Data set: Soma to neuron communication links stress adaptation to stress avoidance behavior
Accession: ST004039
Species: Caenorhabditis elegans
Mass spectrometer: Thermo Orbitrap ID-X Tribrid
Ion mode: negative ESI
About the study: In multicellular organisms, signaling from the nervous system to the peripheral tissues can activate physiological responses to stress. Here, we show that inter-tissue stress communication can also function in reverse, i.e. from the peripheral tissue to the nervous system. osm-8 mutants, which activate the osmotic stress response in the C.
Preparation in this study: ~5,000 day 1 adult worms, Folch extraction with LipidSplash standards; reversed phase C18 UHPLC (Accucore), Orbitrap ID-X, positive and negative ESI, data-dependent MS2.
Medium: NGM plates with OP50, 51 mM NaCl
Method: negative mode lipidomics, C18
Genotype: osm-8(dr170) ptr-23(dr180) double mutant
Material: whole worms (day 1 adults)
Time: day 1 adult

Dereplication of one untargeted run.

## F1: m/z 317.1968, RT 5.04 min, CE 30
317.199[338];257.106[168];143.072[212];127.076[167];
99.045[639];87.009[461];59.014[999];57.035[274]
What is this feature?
The ion is C16H29O6-. Confidence 0.98.
Fragment ions: 317.199: C16H29O6- precursor; 143.072: C7H11O3-; 127.076: C7H11O2-; 99.045: C5H7O2-; 87.009: C3H3O3-; 59.014: C2H3O2-; 57.035: C3H5O-

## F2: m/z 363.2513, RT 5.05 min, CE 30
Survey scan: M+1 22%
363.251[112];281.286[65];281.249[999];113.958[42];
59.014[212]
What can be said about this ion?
The ion is C20H36NaO4-. Another ion of the same compound would help confirm this. Confidence 0.93.
Fragment ions: 363.251: C20H36NaO4- precursor; 281.249: C18H33O2- loss of C2H3NaO2; 59.014: C2H3O2-

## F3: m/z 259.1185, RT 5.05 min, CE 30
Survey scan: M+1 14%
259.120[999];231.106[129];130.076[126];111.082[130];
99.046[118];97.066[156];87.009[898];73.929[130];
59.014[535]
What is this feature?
The ion is C12H19O6-. Confidence 0.99.
Fragment ions: 259.120: C12H19O6- precursor; 111.082: C7H11O-; 99.046: C5H7O2-; 97.066: C6H9O-; 87.009: C3H3O3-; 59.014: C2H3O2-
